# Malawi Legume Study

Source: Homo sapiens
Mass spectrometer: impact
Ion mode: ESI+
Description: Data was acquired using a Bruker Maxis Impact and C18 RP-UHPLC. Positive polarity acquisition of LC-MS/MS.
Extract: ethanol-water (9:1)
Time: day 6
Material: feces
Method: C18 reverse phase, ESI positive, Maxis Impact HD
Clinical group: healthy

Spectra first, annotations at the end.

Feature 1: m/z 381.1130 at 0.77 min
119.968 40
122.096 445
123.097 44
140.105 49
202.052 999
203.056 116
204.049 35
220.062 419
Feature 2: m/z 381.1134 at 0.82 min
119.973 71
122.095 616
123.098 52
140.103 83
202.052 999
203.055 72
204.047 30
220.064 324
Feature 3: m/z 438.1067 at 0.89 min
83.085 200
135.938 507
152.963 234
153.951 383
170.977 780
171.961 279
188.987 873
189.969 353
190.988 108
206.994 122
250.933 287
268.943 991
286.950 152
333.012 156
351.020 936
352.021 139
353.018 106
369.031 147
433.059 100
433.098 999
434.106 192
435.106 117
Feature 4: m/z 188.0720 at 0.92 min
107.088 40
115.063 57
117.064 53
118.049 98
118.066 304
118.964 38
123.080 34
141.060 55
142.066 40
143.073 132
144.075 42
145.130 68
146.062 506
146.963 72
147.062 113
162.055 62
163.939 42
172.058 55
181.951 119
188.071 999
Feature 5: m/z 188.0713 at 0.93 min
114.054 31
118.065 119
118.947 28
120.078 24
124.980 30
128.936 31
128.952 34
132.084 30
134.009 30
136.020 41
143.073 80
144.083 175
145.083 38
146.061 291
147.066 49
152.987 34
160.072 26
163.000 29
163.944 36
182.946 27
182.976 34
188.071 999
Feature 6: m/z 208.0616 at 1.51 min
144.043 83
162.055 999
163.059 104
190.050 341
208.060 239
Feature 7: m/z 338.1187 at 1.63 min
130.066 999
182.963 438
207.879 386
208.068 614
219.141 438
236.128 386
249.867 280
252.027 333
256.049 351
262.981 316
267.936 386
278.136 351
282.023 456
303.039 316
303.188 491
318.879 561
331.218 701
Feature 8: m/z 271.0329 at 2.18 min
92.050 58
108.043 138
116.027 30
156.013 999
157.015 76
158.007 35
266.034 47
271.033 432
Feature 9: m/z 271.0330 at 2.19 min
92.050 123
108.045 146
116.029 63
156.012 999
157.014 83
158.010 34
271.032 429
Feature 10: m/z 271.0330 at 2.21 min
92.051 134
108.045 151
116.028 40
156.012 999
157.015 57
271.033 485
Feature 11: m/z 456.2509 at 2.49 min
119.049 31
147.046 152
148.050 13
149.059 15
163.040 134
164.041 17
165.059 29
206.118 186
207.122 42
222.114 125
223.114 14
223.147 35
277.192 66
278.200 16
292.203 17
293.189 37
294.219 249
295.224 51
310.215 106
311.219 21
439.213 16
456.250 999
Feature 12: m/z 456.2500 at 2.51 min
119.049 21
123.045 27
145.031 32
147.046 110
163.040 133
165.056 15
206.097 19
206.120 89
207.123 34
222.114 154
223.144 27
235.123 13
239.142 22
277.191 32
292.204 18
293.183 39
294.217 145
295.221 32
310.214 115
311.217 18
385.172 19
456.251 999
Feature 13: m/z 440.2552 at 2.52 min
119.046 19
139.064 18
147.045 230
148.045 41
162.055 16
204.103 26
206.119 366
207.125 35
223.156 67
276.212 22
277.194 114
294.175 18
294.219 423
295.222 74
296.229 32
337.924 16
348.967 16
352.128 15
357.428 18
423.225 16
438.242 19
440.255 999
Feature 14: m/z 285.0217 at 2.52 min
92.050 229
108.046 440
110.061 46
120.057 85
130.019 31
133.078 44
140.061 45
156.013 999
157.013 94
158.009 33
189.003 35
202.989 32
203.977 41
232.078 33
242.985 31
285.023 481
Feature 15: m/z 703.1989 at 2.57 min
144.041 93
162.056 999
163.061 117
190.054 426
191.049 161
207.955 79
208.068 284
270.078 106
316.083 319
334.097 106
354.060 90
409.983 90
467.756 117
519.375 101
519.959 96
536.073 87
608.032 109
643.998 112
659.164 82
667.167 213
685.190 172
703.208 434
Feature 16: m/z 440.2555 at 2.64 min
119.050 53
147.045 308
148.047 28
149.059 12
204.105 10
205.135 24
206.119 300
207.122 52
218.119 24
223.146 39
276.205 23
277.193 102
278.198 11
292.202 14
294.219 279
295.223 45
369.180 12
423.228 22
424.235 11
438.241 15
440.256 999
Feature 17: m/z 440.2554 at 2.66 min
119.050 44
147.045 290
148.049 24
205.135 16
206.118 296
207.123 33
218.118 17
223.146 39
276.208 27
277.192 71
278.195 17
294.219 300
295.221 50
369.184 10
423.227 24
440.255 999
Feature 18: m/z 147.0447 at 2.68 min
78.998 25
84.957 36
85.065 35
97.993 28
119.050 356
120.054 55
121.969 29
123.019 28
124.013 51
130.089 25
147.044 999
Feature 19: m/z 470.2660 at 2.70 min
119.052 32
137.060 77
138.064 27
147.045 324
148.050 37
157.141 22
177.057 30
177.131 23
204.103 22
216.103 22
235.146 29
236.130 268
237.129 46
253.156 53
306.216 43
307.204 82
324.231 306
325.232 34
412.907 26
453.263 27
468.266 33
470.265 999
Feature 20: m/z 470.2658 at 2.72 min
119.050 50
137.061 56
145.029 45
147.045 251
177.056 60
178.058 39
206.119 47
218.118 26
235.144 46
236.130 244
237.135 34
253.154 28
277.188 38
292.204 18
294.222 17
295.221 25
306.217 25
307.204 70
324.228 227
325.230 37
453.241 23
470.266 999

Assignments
1 (381.1130): The ion is C12H26N2NaO6S2+.
Assigned peaks: 220.062: C6H15NNaO4S+ | 140.105: C6H15NNaO+ | 122.096: C6H13NNa+
2 (381.1134): The ion is C12H26N2NaO6S2+. Class: Organic sulfuric acids and derivatives. (p = 0.96).
Assigned peaks: 122.095: C6H13NNa+
3 (438.1067): Unassigned.
4 (188.0720): The ion is C11H10NO2+. (p = 0.97).
Assigned peaks: 188.071: precursor | 162.055: C9H8NO2+ (C2H2 lost) | 146.062: C9H8NO+ (C2H2O lost) | 143.073: C10H9N+• | 142.066: C10H8N+ (CH2O2 lost) | 118.066: C8H8N+ (C3H2O2 lost)
5 (188.0713): The ion is C11H10NO2+. (p = 0.99).
Assigned peaks: 188.071: precursor | 146.061: C9H8NO+ (C2H2O lost) | 144.083: C10H10N+ (CO2 lost) | 118.065: C8H8N+ (C3H2O2 lost)
6 (208.0616): Ion C10H10NO4+, likely [M+H]+ of C10H9NO4; structure open. (p = 0.97).
Assigned peaks: 208.060: precursor | 190.050: C10H8NO3+ (H2O lost) | 162.055: C9H8NO2+ (CH2O2 lost)
Structure candidates for C10H9NO4 [M+H]+, most likely first: 2-(6-hydroxy-2-oxo-1,3-dihydroindol-3-yl)acetic acid, O=C(O)CC1C(=O)Nc2cc(O)ccc21, p=8% | 2-(7-hydroxy-2-oxo-1,3-dihydroindol-3-yl)acetic acid, O=C(O)CC1C(=O)Nc2c(O)cccc21, p=7% | 2-(5-hydroxy-2-oxo-1,3-dihydroindol-3-yl)acetic acid, O=C(O)CC1C(=O)Nc2ccc(O)cc21 (in silico), p=5% | none of these, p=80%
7 (338.1187): Unknown.
8 (271.0329): Formula C9H10N4O2S2, ion [M+H]+. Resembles sulfamethizole (Cc1nnc(NS(=O)(=O)c2ccc(N)cc2)s1) but not peak for peak; possibly an isomer.
Assigned peaks: 271.033: precursor | 156.013: C6H6NO2S+ | 108.043: C4H4N4+• | 92.050: C6H6N+
9 (271.0330): C9H10N4O2S2, seen as [M+H]+. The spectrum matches sulfamethizole, Cc1nnc(NS(=O)(=O)c2ccc(N)cc2)s1 (MSI level 2).
Assigned peaks: 271.032: precursor | 158.010: C6H8NS2+ | 156.012: C6H6NO2S+ | 116.029: C3H6N3S+ | 108.045: C6H6NO+ | 92.050: C6H6N+
10 (271.0330): [M+H]+, C9H10N4O2S2, Cc1nnc(NS(=O)(=O)c2ccc(N)cc2)s1, sulfamethizole [level 2].
Assigned peaks: 271.033: precursor | 156.012: C6H6NO2S+ | 116.028: C3H6N3S+ | 108.045: C6H6NO+ | 92.051: C6H6N+
11 (456.2509): Ion C25H34N3O5+, likely [M+H]+ of C25H33N3O5; structure open. (p = 0.98).
Assigned peaks: 456.250: precursor | 310.215: C16H28N3O3+ | 294.219: C16H28N3O2+ | 293.189: C16H25N2O3+ | 292.203: C16H26N3O2+ | 278.200: C13H28NO5+ | 277.192: C16H25N2O2+ | 223.147: C12H19N2O2+ | 222.114: C12H16NO3+ | 206.118: C12H16NO2+ | 165.059: C12H7N+• | 163.040: C9H7O3+ | 147.046: C9H7O2+ | 119.049: C8H7O+
12 (456.2500): Ion C25H34N3O5+, likely [M+H]+ of C25H33N3O5; structure open.
Assigned peaks: 456.251: precursor | 310.214: C16H28N3O3+ | 292.204: C16H26N3O2+ | 277.191: C16H25N2O2+ | 239.142: C12H19N2O3+ | 235.123: C16H15N2+ | 223.144: C12H19N2O2+ | 222.114: C12H16NO3+ | 206.120: C12H16NO2+ | 206.097: C15H12N+ | 165.056: C9H9O3+ | 163.040: C9H7O3+ | 147.046: C9H7O2+ | 145.031: C9H5O2+ | 123.045: C7H7O2+
13 (440.2552): Ion C25H34N3O4+, likely [M+H]+ of C25H33N3O4; structure open.
Assigned peaks: 440.255: precursor | 294.219: C16H28N3O2+ | 277.194: C16H25N2O2+ | 206.119: C12H16NO2+ | 204.103: C12H14NO2+ | 147.045: C9H7O2+ | 119.046: C3H7N2O3+
Structure candidates for C25H33N3O4 [M+H]+, most likely first: NCCCCN(CCCNC(=O)CCc1ccc(O)cc1)C(=O)C=Cc1ccc(O)cc1 (in silico), p=13% | O=C(C=Cc1ccc(O)cc1)NCCCCNCCCNC(=O)CCc1ccc(O)cc1 (in silico), p=9% | none of these, p=78%
14 (285.0217): Formula C10H9ClN4O2S, ion [M+H]+. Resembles Sulfachloropyridazine (Nc1ccc(S(=O)(=O)Nc2ccc(Cl)nn2)cc1) but not peak for peak; possibly an isomer. Ambiguous: Sulfaclozine (Nc1ccc(S(=O)(=O)Nc2cncc(Cl)n2)cc1) fits too.
Assigned peaks: 285.023: precursor | 156.013: C6H6NO2S+ | 120.057: C6H6N3+ | 110.061: C6H8NO+ | 108.046: C6H6NO+ | 92.050: C6H6N+
15 (703.1989): Best formula C29H28F2N8O11 as [M+H]+; not identified further.
Assigned peaks: 685.190: C29H27F2N8O10+ (H2O lost) | 667.167: C29H26FN7O11+• | 659.164: C28H25F2N6O11+ (CH4N2 lost) | 207.955: CF2NO9+ | 144.041: C4H6N3O3+
16 (440.2555): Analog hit: Dicoumaroyl Spermidine | O=C(C=Cc1ccc(O)cc1)NCCCCNCCCNC(=O)C=Cc1ccc(O)cc1 | [M+H]+ | delta +2.0157 | +H2. 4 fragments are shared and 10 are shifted. Ion C25H34N3O4+, neutral C25H33N3O4. Likely change: two more hydrogens (a reduced form). The link is tentative.
Assigned peaks: 440.256: precursor | 423.228: C25H31N2O4+ (NH3 lost) | 294.219: C16H28N3O2+ | 292.202: C16H26N3O2+ | 277.193: C16H25N2O2+ | 223.146: C12H19N2O2+ | 206.119: C12H16NO2+ | 205.135: C12H17N2O+ | 147.045: C9H7O2+ | 119.050: C8H7O+
17 (440.2554): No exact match. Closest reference: Dicoumaroyl Spermidine, O=C(C=Cc1ccc(O)cc1)NCCCCNCCCNC(=O)C=Cc1ccc(O)cc1 ([M+H]+ 438.2387), shifted by +2.0157 (+H2). 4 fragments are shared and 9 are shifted. So [M+H]+ of C25H33N3O4. Likely change: two more hydrogens (a reduced form). The formula is firmer than the structure.
Assigned peaks: 440.255: precursor | 294.219: C16H28N3O2+ | 277.192: C16H25N2O2+ | 276.208: C16H26N3O+ | 223.146: C12H19N2O2+ | 206.118: C12H16NO2+ | 205.135: C12H17N2O+ | 147.045: C9H7O2+ | 119.050: C8H7O+
18 (147.0447): The ion is C9H7O2+.
Assigned peaks: 147.044: precursor | 119.050: C8H7O+ (CO lost)
19 (470.2660): Ion C26H36N3O5+, likely [M+H]+ of C26H35N3O5; structure open.
Assigned peaks: 470.265: precursor | 324.231: C17H30N3O3+ | 307.204: C17H27N2O3+ | 253.156: C13H21N2O3+ | 237.129: C17H17O+ | 236.130: C13H18NO3+ | 235.146: C13H19N2O2+ | 216.103: C13H14NO2+ | 204.103: C12H14NO2+ | 177.057: C10H9O3+ | 147.045: C9H7O2+ | 137.060: C8H9O2+
20 (470.2658): Ion C26H36N3O5+, likely [M+H]+ of C26H35N3O5; structure open.
Assigned peaks: 470.266: precursor | 453.241: C26H33N2O5+ (NH3 lost) | 324.228: C17H30N3O3+ | 307.204: C17H27N2O3+ | 295.221: C20H27N2+ | 292.204: C16H26N3O2+ | 236.130: C13H18NO3+ | 218.118: C13H16NO2+ | 206.119: C12H16NO2+ | 177.056: C10H9O3+ | 147.045: C9H7O2+ | 145.029: C9H5O2+ | 137.061: C8H9O2+ | 119.050: C8H7O+
